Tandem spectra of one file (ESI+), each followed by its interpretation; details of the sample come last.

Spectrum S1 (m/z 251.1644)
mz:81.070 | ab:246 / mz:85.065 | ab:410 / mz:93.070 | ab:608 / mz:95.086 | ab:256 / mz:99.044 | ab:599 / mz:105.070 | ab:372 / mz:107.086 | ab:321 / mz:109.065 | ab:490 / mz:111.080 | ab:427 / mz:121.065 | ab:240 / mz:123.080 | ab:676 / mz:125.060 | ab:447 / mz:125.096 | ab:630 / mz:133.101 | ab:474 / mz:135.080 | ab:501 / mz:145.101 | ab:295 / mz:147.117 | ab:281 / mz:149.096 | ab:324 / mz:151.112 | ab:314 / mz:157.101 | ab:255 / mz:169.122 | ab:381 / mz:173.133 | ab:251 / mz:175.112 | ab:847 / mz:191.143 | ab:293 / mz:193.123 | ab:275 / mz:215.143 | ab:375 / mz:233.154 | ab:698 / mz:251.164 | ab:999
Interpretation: Ion C15H23O3+, likely [M+H]+ of C15H22O3; structure open. Elutes at 185 s.
Peaks: m/z 81.070 C6H9+; m/z 85.065 C5H9O+; m/z 93.070 C7H9+; m/z 95.086 C7H11+; m/z 99.044 C5H7O2+; m/z 105.070 C8H9+; m/z 107.086 C8H11+; m/z 109.065 C7H9O+; m/z 111.080 C7H11O+; m/z 121.065 C8H9O+; m/z 125.060 C7H9O2+; m/z 145.101 C11H13+; m/z 147.117 C11H15+; m/z 149.096 C10H13O+; m/z 151.112 C10H15O+; m/z 157.101 C12H13+ loss of C3H10O3; m/z 169.122 C10H17O2+ loss of C5H6O; m/z 173.133 C13H17+ loss of C2H6O3; m/z 175.112 C12H15O+ loss of C3H8O2; m/z 191.143 C13H19O+ loss of C2H4O2; m/z 193.123 C12H17O2+ loss of C3H6O; m/z 215.143 C15H19O+ loss of 2 H2O; m/z 233.154 C15H21O2+ loss of H2O; m/z 251.164 C15H23O3+ precursor

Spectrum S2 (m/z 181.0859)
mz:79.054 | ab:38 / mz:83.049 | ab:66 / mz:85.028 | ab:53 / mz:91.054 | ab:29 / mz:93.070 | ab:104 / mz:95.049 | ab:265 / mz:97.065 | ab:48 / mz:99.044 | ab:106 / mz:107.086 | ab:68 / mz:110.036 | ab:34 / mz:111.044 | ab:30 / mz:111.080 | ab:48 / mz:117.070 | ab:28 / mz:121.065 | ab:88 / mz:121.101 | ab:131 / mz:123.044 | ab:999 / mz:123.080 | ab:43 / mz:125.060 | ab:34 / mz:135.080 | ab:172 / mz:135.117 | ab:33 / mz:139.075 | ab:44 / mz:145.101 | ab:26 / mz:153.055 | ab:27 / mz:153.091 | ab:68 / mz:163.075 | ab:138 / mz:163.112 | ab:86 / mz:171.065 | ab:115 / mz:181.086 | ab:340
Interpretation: Ion formula C10H13O3+; adduct and structure open. Elutes at 185 s.
Peaks: m/z 83.049 C5H7O+ loss of C5H6O2; m/z 85.028 C4H5O2+ loss of C6H8O; m/z 93.070 C7H9+ loss of C3H4O3; m/z 95.049 C6H7O+ loss of C4H6O2; m/z 97.065 C6H9O+ loss of C4H4O2; m/z 99.044 C5H7O2+ loss of C5H6O; m/z 107.086 C8H11+ loss of C2H2O3; m/z 111.080 C7H11O+ loss of C3H2O2; m/z 121.065 C8H9O+ loss of C2H4O2; m/z 123.044 C7H7O2+ loss of C3H6O; m/z 139.075 C8H11O2+ loss of C2H2O; m/z 153.091 C9H13O2+ loss of CO; m/z 163.075 C10H11O2+ loss of H2O; m/z 181.086 C10H13O3+ precursor

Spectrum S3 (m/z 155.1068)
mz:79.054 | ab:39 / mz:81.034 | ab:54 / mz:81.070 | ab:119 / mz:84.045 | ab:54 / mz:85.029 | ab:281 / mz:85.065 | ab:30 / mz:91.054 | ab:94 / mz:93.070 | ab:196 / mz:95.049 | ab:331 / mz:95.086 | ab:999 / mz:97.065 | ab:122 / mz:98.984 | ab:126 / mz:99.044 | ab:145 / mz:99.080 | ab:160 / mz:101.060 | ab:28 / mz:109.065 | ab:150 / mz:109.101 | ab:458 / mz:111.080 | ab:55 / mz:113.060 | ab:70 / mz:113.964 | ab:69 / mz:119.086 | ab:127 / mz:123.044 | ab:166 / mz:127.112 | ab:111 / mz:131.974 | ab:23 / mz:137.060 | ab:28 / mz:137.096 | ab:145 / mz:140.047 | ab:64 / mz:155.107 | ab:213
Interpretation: Ion formula C9H15O2+; adduct and structure open. Elutes at 187 s.
Peaks: m/z 81.034 C5H5O+ loss of C4H10O; m/z 81.070 C6H9+ loss of C3H6O2; m/z 85.029 C4H5O2+ loss of C5H10; m/z 91.054 C7H7+ loss of C2H8O2; m/z 93.070 C7H9+ loss of C2H6O2; m/z 95.049 C6H7O+ loss of C3H8O; m/z 95.086 C7H11+ loss of C2H4O2; m/z 97.065 C6H9O+ loss of C3H6O; m/z 99.044 C5H7O2+ loss of C4H8; m/z 99.080 C6H11O+ loss of C3H4O; m/z 109.065 C7H9O+ loss of C2H6O; m/z 109.101 C8H13+ loss of CH2O2; m/z 111.080 C7H11O+ loss of C2H4O; m/z 113.060 C6H9O2+ loss of C3H6; m/z 119.086 C9H11+ loss of 2 H2O; m/z 127.112 C8H15O+ loss of CO; m/z 137.096 C9H13O+ loss of H2O; m/z 155.107 C9H15O2+ precursor

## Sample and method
Mass spectrometer: Q Exactive
Sample: run type: blank
Project: Homechem LCMS data
Keywords: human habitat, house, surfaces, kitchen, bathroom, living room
